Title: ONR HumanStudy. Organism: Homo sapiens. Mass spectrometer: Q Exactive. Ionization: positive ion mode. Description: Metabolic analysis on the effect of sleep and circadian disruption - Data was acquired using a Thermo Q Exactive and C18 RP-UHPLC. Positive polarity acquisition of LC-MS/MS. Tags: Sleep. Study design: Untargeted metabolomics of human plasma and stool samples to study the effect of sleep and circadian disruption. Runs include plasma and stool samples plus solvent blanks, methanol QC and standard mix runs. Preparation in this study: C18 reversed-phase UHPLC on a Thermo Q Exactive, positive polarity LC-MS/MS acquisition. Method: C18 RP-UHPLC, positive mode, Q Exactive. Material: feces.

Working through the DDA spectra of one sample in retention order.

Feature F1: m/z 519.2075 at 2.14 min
448.3547 | 6.1
447.3463 | 12.8
321.1381 | 11.7
303.1265 | 11.3 <C10H23O10+>
303.0886 | 6.3
279.1256 | 6.7
271.1151 | 34.2
237.1128 | 4.4 <C13H17O4+>
214.1187 | 10.6
213.1119 | 100.0 <C11H17O4+>
207.1030 | 5.9 <C12H15O3+>
205.0878 | 5.9
205.0497 | 9.5 <C11H9O4+>
195.1014 | 35.2 <C11H15O3+>
187.0624 | 7.0
181.0857 | 19.4 <C10H13O3+>
181.0518 | 10.8
168.0758 | 6.6
167.0701 | 79.2 <C9H11O3+>
163.0772 | 41.0
163.0620 | 40.1
151.0406 | 8.5
145.0495 | 50.4 <C6H9O4+>
135.0819 | 8.9
127.0390 | 88.2 <C6H7O3+>
111.0447 | 5.8 <C6H7O2+>
109.0284 | 11.1 <C6H5O2+>
107.0490 | 13.8 <C7H7O+>
103.0389 | 83.3 <C4H7O3+>
99.0439 | 13.0 <C5H7O2+>
97.0283 | 11.5 <C5H5O2+>
85.0284 | 58.0 <C4H5O2+>
69.0342 | 6.4 <C4H5O+>
Assignment: Ion C23H35O13+, likely [M+H]+ of C23H34O13; structure open. (p = 0.94)

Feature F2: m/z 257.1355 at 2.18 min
257.1354 | 100.0 <C11H22NaO5+ (precursor)>
223.0964 | 11.4
221.1568 | 3.4
221.1175 | 2.9
205.0859 | 3.3
195.1015 | 3.7
181.1224 | 4.4 <C11H17O2+ (loss of H5NaO3)>
177.0911 | 3.7
163.1116 | 4.3 <C11H15O+ (loss of H7NaO4)>
153.0909 | 3.1 <C9H13O2+>
141.0909 | 4.9 <C8H13O2+>
139.1135 | 1.9
135.0820 | 2.1
127.0755 | 2.6 <C7H11O2+>
125.0961 | 4.7
123.0805 | 4.3
121.1012 | 4.0
119.0857 | 2.5 <C9H11+>
117.0546 | 2.2 <C5H9O3+>
112.0837 | 3.6
111.0804 | 35.8 <C7H11O+>
111.0442 | 2.1 <C6H7O2+>
109.0647 | 2.9 <C7H9O+>
107.0855 | 2.9 <C8H11+>
101.0597 | 3.2 <C5H9O2+>
99.0803 | 2.2 <C6H11O+>
99.0440 | 8.7 <C5H7O2+>
97.0647 | 4.2 <C6H9O+>
95.0854 | 5.8 <C7H11+>
95.0492 | 3.6 <C6H7O+>
93.0697 | 3.6 <C7H9+>
85.0648 | 3.1 <C5H9O+>
83.0492 | 2.2 <C5H7O+>
81.0700 | 3.0 <C6H9+>
71.0493 | 2.2 <C4H7O+>
55.0182 | 2.3 <C3H3O+>
Assignment: Ion C11H22NaO5+, likely [M+Na]+ of C11H22O5; structure open. Another ion of the same compound would help confirm this. (p = 0.90)

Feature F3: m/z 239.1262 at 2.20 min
239.1253 | 85.8 <C11H20NaO4+ (precursor)>
223.1324 | 32.2
223.0964 | 37.8
221.1170 | 30.0
205.1225 | 16.2
205.0860 | 25.8
203.1075 | 14.5
195.1019 | 15.6
181.1220 | 19.6 <C11H17O2+ (loss of H3NaO2)>
179.1065 | 19.5 <C11H15O2+ (loss of H5NaO2)>
177.0909 | 17.8
167.0701 | 40.0
165.0910 | 14.6 <C10H13O2+ (loss of CH7NaO2)>
163.1117 | 21.8 <C11H15O+ (loss of H5NaO3)>
163.0754 | 14.6
161.0959 | 19.4 <C11H13O+ (loss of H7NaO3)>
159.0824 | 17.0
153.0909 | 23.8 <C9H13O2+ (loss of C2H7NaO2)>
141.0910 | 20.9 <C8H13O2+ (loss of C3H7NaO2)>
139.0758 | 15.5 <C8H11O2+>
137.0961 | 24.4 <C9H13O+>
135.0804 | 28.9
133.1012 | 14.8 <C10H13+>
125.0597 | 20.2 <C7H9O2+>
123.0804 | 56.6
119.0857 | 16.1 <C9H11+>
111.0804 | 89.9 <C7H11O+>
111.0440 | 23.6 <C6H7O2+>
109.0647 | 29.0 <C7H9O+>
107.0854 | 22.3 <C8H11+>
99.0439 | 100.0 <C5H7O2+>
97.0648 | 33.2 <C6H9O+>
95.0854 | 22.6 <C7H11+>
95.0490 | 58.4 <C6H7O+>
93.0698 | 21.8 <C7H9+>
71.0494 | 22.9 <C4H7O+>
Assignment: The ion is C11H20NaO4+. Another ion of the same compound would help confirm this. (p = 0.95)

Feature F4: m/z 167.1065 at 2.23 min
167.1065 | 70.3 <C10H15O2+ (precursor)>
150.0994 | 12.4
149.0960 | 92.3
143.9967 | 5.5
141.0547 | 9.0
131.0855 | 7.0 <C10H11+ (loss of 2 H2O)>
127.0752 | 5.7 <C7H11O2+ (loss of C3H4)>
125.0962 | 4.8
125.0599 | 4.3 <C7H9O2+ (loss of C3H6)>
123.1167 | 6.1 <C9H15+ (loss of CO2)>
123.0804 | 5.1
121.1011 | 30.8
120.9808 | 8.4
111.0439 | 4.2 <C6H7O2+ (loss of C4H8)>
109.1011 | 4.2 <C8H13+ (loss of C2H2O2)>
109.0647 | 39.8 <C7H9O+ (loss of C3H6O)>
108.0887 | 10.0
107.0854 | 100.0 <C8H11+ (loss of C2H4O2)>
105.0698 | 7.0 <C8H9+ (loss of C2H6O2)>
102.9702 | 19.2
97.0646 | 5.9 <C6H9O+ (loss of C4H6O)>
95.0853 | 4.4 <C7H11+ (loss of C3H4O2)>
93.0697 | 13.8 <C7H9+ (loss of C3H6O2)>
84.9597 | 72.1
81.0699 | 17.0 <C6H9+ (loss of C4H6O2)>
79.0542 | 9.5 <C6H7+ (loss of C4H8O2)>
71.0493 | 6.0 <C4H7O+ (loss of C6H8O)>
Assignment: The ion is C10H15O2+. (p = 1.00)

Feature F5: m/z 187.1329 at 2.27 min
142.0943 | 9.9
141.0910 | 89.3 <C8H13O2+ (loss of C2H6O)>
123.0803 | 19.5
98.0679 | 7.5
97.0646 | 100.0 <C6H9O+ (loss of C4H10O2)>
95.0854 | 20.4 <C7H11+ (loss of C3H8O3)>
81.0699 | 16.6 <C6H9+>
Assignment: Ion C10H19O3+, likely [M+H]+ of C10H18O3; structure open. (p = 0.96).
Possible structures for C10H18O3 [M+H]+ (probability): ethyl 3-(oxan-3-yl)propanoate, CCOC(=O)CCC1CCCOC1: 0.09; ethyl 2-(2-methyloxan-4-yl)acetate, CCOC(=O)CC1CCOC(C)C1: 0.04; other: 0.87

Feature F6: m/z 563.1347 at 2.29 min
563.1334 | 100.0 <C24H28NaO14+ (precursor)>
557.0036 | 2.0
422.8112 | 2.0
366.0928 | 4.1
365.0846 | 44.0
323.1501 | 3.0 <C17H23O6+>
307.1210 | 2.3
303.0887 | 2.7 <C16H15O6+>
279.1226 | 2.7
267.1261 | 1.8
221.0415 | 14.4 <C9H10NaO5+>
221.0252 | 2.7
220.0365 | 4.0
205.0473 | 31.0 <C9H10NaO4+>
203.0352 | 2.0 <C11H7O4+>
181.0495 | 17.5 <C9H9O4+>
167.0717 | 3.5
151.0397 | 2.5 <C8H7O3+>
137.0604 | 1.8 <C8H9O2+>
85.0290 | 3.3 <C4H5O2+>
Assignment: Ion C24H28NaO14+, likely [M+Na]+ of C24H28O14; structure open. Class: Tannins. (p = 0.97).
Possible structures for C24H28O14 [M+Na]+ (probability): COc1cc(C(=O)OCC2OC(Oc3c(OC)cc(C(=O)O)cc3OC)C(O)C(O)C2O)cc(OC)c1O: 0.45; COc1cc(C(=O)OCC2OC(OC(=O)c3cc(OC)c(O)c(OC)c3)C(O)C(O)C2O)cc(OC)c1O: 0.23; other: 0.32

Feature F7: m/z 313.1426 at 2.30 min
295.0813 | 6.4
277.1207 | 13.3 <C19H17O2+ (loss of 2 H2O)>
259.1113 | 5.2 <C19H15O+ (loss of 3 H2O)>
249.0905 | 5.8 <C17H13O2+ (loss of C2H8O2)>
237.0908 | 13.2 <C16H13O2+ (loss of C3H8O2)>
235.0754 | 4.4 <C16H11O2+ (loss of C3H10O2)>
225.0912 | 7.2 <C15H13O2+ (loss of C4H8O2)>
211.0754 | 19.9 <C14H11O2+>
209.1168 | 7.7 <C12H17O3+>
169.0493 | 8.5 <C8H9O4+>
152.0423 | 8.9
151.0389 | 100.0 <C8H7O3+>
125.0961 | 6.6
125.0597 | 8.5 <C7H9O2+>
111.0442 | 4.5 <C6H7O2+>
109.0283 | 5.9 <C6H5O2+>
107.0855 | 4.8 <C8H11+>
107.0491 | 4.8 <C7H7O+>
99.0440 | 6.4 <C5H7O2+>
85.0284 | 5.3 <C4H5O2+>
81.0335 | 8.3 <C5H5O+>
69.0337 | 5.0 <C4H5O+>
Assignment: The ion is C19H21O4+. (p = 0.98)

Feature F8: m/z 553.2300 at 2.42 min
402.1636 | 7.7
401.1581 | 13.1 <C22H25O7+>
371.1485 | 5.3 <C21H23O6+>
369.1332 | 4.8
255.0897 | 7.2
250.1150 | 16.4
249.1116 | 100.0 <C14H17O4+>
233.0803 | 18.2 <C13H13O4+>
219.1046 | 7.5
217.0863 | 6.2 <C13H13O3+>
189.0910 | 7.5 <C12H13O2+>
187.0755 | 9.2 <C12H11O2+>
183.0651 | 5.2 <C9H11O4+>
181.0495 | 33.9 <C9H9O4+>
167.0702 | 12.3 <C9H11O3+>
159.0824 | 5.3
137.0598 | 15.5 <C8H9O2+>
85.0291 | 4.2 <C4H5O2+>
Assignment: Ion C27H37O12+, likely [M+H]+ of C27H36O12; structure open. (p = 0.98)

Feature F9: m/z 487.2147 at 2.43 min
487.2148 | 100.0 <C21H36NaO11+ (precursor)>
356.1815 | 0.7
355.1721 | 4.0 <C16H28NaO7+>
341.1067 | 0.6
336.0994 | 1.5
335.0940 | 12.0 <C11H20NaO10+>
275.0732 | 1.2 <C9H16NaO8+>
203.0555 | 0.9 <C8H11O6+>
181.0493 | 4.1 <C9H9O4+>
157.1606 | 0.8
151.0405 | 0.9
137.0614 | 0.6
123.0451 | 0.6 <C7H7O2+>
85.0292 | 0.8 <C4H5O2+>
83.0862 | 0.7 <C6H11+>
71.0495 | 0.5 <C4H7O+>
Assignment: Ion C21H36NaO11+, likely [M+Na]+ of C21H36O11; structure open. (p = 0.97)

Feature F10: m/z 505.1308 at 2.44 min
505.1313 | 100.0 <C22H26NaO12+ (precursor)>
447.3494 | 0.9
365.0900 | 2.8
307.1556 | 0.8 <C17H23O5+>
283.0640 | 0.7
279.0905 | 2.7
249.1143 | 1.0
241.0548 | 0.8 <C7H13O9+>
221.0828 | 0.9
220.0363 | 1.6
195.1767 | 0.8
182.0551 | 1.0
181.0875 | 1.0
181.0493 | 16.3 <C9H9O4+>
177.1653 | 1.9
167.0715 | 0.8 <C9H11O3+>
165.0556 | 0.8 <C9H9O3+>
163.0774 | 2.2
162.0309 | 7.0
153.0930 | 0.8
151.0402 | 1.2 <C8H7O3+>
149.0607 | 0.8 <C9H9O2+>
137.0611 | 1.2
131.0502 | 0.8 <C9H7O+>
121.1027 | 1.1
109.0659 | 0.8 <C7H9O+>
107.0863 | 0.7 <C8H11+>
107.0503 | 1.0 <C7H7O+>
103.0396 | 1.9 <C4H7O3+>
99.0445 | 0.7 <C5H7O2+>
97.0657 | 0.7 <C6H9O+>
95.0498 | 1.8 <C6H7O+>
Assignment: Ion C22H26NaO12+, likely [M+Na]+ of C22H26O12; structure open. Class: Tannins. Another ion of the same compound would help confirm this. (p = 0.91)

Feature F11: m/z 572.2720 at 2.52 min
405.1920 | 6.3 <C22H29O7+>
343.1021 | 4.7 <C15H19O9+>
329.1258 | 12.0 <C15H21O8+>
325.0912 | 5.2 <C15H17O8+>
301.1306 | 7.2
283.1206 | 7.6
267.1566 | 9.7
250.1154 | 6.9
249.1114 | 7.4 <C14H17O4+>
229.1432 | 4.1 <C12H21O4+>
226.0798 | 5.1
225.0754 | 13.6 <C11H13O5+>
221.1171 | 6.6 <C13H17O3+>
213.1119 | 4.4 <C11H17O4+>
211.0963 | 28.5 <C11H15O4+>
199.0604 | 7.8 <C9H11O5+>
194.0902 | 4.7
193.0861 | 29.6 <C11H13O3+>
185.0808 | 6.9 <C9H13O4+>
182.0534 | 10.7
181.0882 | 5.6
181.0495 | 100.0 <C9H9O4+>
179.0706 | 4.0 <C10H11O3+>
177.0911 | 13.9 <C11H13O2+>
168.0734 | 6.4
167.0702 | 49.6 <C9H11O3+>
165.1279 | 5.0 <C11H17O+>
163.0753 | 12.3 <C10H11O2+>
155.0701 | 4.7 <C8H11O3+>
152.0420 | 4.0
151.0753 | 4.3 <C9H11O2+>
151.0389 | 22.4 <C8H7O3+>
137.0601 | 4.6 <C8H9O2+>
85.0283 | 4.1 <C4H5O2+>
Assignment: Ion C27H42NO12+, likely [M+NH4]+ of C27H38O12; structure open. (p = 0.96).
Possible structures for C27H38O12 [M+NH4]+ (probability): Ssioriside, COc1cc(CC(CO)C(COC2OCC(O)C(O)C2O)Cc2cc(OC)c(O)c(OC)c2)cc(OC)c1O: 0.11; other: 0.89

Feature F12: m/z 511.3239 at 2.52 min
268.1591 | 15.8
267.1559 | 100.0 <C13H24NaO4+>
182.0528 | 5.0
181.0494 | 48.4 <C9H9O4+>
123.0440 | 4.1 <C7H7O2+>
Assignment: The ion is C26H48NaO8+. (p = 0.98)

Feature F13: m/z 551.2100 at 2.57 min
403.1801 | 10.3
402.1687 | 13.2
401.1590 | 63.2 <C22H25O7+>
371.1543 | 9.6 <C14H27O11+>
369.1332 | 23.7 <C21H21O6+>
291.1250 | 5.4 <C16H19O5+>
267.1560 | 21.0
249.1115 | 27.9 <C14H17O4+>
234.1200 | 17.7
233.1169 | 100.0 <C14H17O3+>
231.1050 | 19.6
219.1016 | 34.7 <C13H15O3+>
218.0961 | 10.3
217.0885 | 12.5
207.0680 | 13.8
205.0888 | 11.5
201.0911 | 17.7 <C13H13O2+>
193.0881 | 9.4
191.0728 | 13.0
187.0782 | 12.5
183.0652 | 64.6 <C9H11O4+>
181.0885 | 11.7
181.0497 | 24.2 <C9H9O4+>
173.0981 | 12.0
173.0618 | 13.9
167.0701 | 56.6 <C9H11O3+>
159.0822 | 11.0
153.0553 | 7.7 <C8H9O3+>
151.0409 | 10.6
145.0860 | 26.4 <C7H13O3+>
145.0669 | 14.7
137.0615 | 11.7
127.0766 | 10.3 <C7H11O2+>
123.0438 | 18.8 <C7H7O2+>
107.0502 | 10.0 <C7H7O+>
97.0290 | 5.3 <C5H5O2+>
Assignment: The ion is C27H35O12+. (p = 0.98)

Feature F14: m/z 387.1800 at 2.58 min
387.1799 | 11.1 <C22H27O6+ (precursor)>
356.1570 | 6.0
355.1536 | 21.7 <C21H23O5+ (loss of CH4O)>
353.2016 | 6.1
335.1899 | 7.6
323.1272 | 10.4 <C20H19O4+ (loss of C2H8O2)>
317.1798 | 6.0
209.1169 | 13.8 <C12H17O3+>
203.0703 | 5.3 <C12H11O3+>
194.0893 | 8.6
193.0860 | 65.2 <C11H13O3+>
193.0473 | 5.3
192.0393 | 37.5
187.0754 | 10.4 <C12H11O2+>
183.1020 | 6.4 <C10H15O3+>
181.0859 | 22.7 <C10H13O3+>
179.0704 | 9.7 <C10H11O3+>
177.0910 | 8.9 <C11H13O2+>
175.0752 | 5.8 <C11H11O2+>
173.0597 | 7.1 <C11H9O2+>
168.0759 | 9.6
167.0702 | 100.0 <C9H11O3+>
163.0752 | 53.9 <C10H11O2+>
161.0595 | 21.6 <C10H9O2+>
151.0753 | 15.9 <C9H11O2+>
147.0442 | 5.5 <C9H7O2+>
137.0598 | 10.4 <C8H9O2+>
135.0804 | 5.4
133.0648 | 9.7 <C9H9O+>
131.0492 | 12.9 <C9H7O+>
123.0806 | 7.4
121.0648 | 6.3 <C8H9O+>
109.0650 | 5.9 <C7H9O+>
107.0492 | 9.8 <C7H7O+>
105.0700 | 6.2 <C8H9+>
99.0439 | 8.9 <C5H7O2+>
Assignment: The ion is C22H27O6+. (p = 0.98)

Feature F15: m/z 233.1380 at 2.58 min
215.1275 | 8.3 <C11H19O4+ (loss of H2O)>
197.1172 | 18.9 <C11H17O3+ (loss of 2 H2O)>
179.1065 | 4.1 <C11H15O2+ (loss of 3 H2O)>
169.0859 | 4.9 <C9H13O3+ (loss of C2H8O2)>
152.0786 | 12.3
151.1113 | 9.8 <C10H15O+ (loss of CH6O4)>
151.0753 | 100.0 <C9H11O2+ (loss of C2H10O3)>
133.1012 | 14.0 <C10H13+>
133.0648 | 4.2 <C9H9O+>
124.0838 | 6.3
123.0804 | 57.9
109.1012 | 4.0 <C8H13+>
105.0698 | 13.5 <C8H9+>
95.0854 | 8.4 <C7H11+>
81.0699 | 5.0 <C6H9+>
Assignment: Ion C11H21O5+, likely [M+H]+ of C11H20O5; structure open. (p = 0.98)

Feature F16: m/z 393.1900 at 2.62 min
393.1880 | 82.1 <C21H29O7+ (precursor)>
375.1771 | 4.2 <C21H27O6+ (loss of H2O)>
207.1044 | 4.1
203.1068 | 5.1 <C13H15O2+>
193.0859 | 8.6 <C11H13O3+>
177.0911 | 5.6 <C11H13O2+>
175.0755 | 8.3 <C11H11O2+>
168.0738 | 6.6
167.0702 | 63.6 <C9H11O3+>
165.0912 | 4.9 <C10H13O2+>
164.0789 | 5.6
163.0752 | 46.7 <C10H11O2+>
155.1084 | 4.2
151.0753 | 15.1 <C9H11O2+>
149.0232 | 6.4 <C8H5O3+>
147.0820 | 4.3
138.0648 | 10.8
137.0598 | 100.0 <C8H9O2+>
135.0804 | 7.9
133.0647 | 6.4 <C9H9O+>
131.0492 | 12.0 <C9H7O+>
125.0960 | 8.0
123.0805 | 5.7
121.1013 | 4.3
121.0649 | 4.3 <C8H9O+>
109.0647 | 7.1 <C7H9O+>
107.0854 | 5.6 <C8H11+>
107.0493 | 6.1 <C7H7O+>
105.0698 | 4.7 <C8H9+>
99.0450 | 8.0 <C5H7O2+>
97.0646 | 4.9 <C6H9O+>
95.0854 | 4.1 <C7H11+>
95.0491 | 6.6 <C6H7O+>
93.0697 | 4.6 <C7H9+>
71.0494 | 4.2 <C4H7O+>
Assignment: Ion C21H29O7+, likely [M+H]+ of C21H28O7; structure open. Class: Dibenzylbutane lignans. (p = 0.97).
Possible structures for C21H28O7 [M+H]+ (probability): COc1cc(CC(CO)C(CO)Cc2cc(OC)c(O)c(OC)c2)ccc1O: 0.44; other: 0.56

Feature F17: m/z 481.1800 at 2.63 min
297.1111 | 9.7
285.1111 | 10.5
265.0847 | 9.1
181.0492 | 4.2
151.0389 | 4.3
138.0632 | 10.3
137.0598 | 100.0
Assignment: Unknown.

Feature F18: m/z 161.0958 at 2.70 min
161.0959 | 100.0 <C11H13O+ (precursor)>
159.0801 | 1.3
147.0777 | 0.7
146.0726 | 5.7
143.0856 | 1.0 <C11H11+ (loss of H2O)>
139.9822 | 7.7
138.9864 | 1.3
137.9885 | 0.9
134.1063 | 0.6
134.0683 | 1.6
133.1011 | 4.6 <C10H13+ (loss of CO)>
133.0649 | 13.1 <C9H9O+ (loss of C2H4)>
132.0571 | 2.8
131.0492 | 3.2 <C9H7O+ (loss of C2H6)>
128.0635 | 0.7
121.0649 | 1.4 <C8H9O+ (loss of C3H4)>
119.0858 | 0.7 <C9H11+ (loss of C2H2O)>
119.0492 | 1.6 <C8H7O+ (loss of C3H6)>
116.9661 | 2.7
115.0555 | 0.6 <C9H7+ (loss of C2H6O)>
108.0535 | 0.5
107.0491 | 8.7 <C7H7O+ (loss of C4H6)>
105.0698 | 6.4 <C8H9+ (loss of C3H4O)>
103.0542 | 1.2 <C8H7+ (loss of C3H6O)>
91.0540 | 2.6 <C7H7+ (loss of C4H6O)>
84.9596 | 1.0
80.9451 | 1.0
79.0550 | 0.6 <C6H7+ (loss of C5H6O)>
67.0546 | 0.8 <C5H7+ (loss of C6H6O)>
Assignment: The ion is C11H13O+. (p = 1.00)
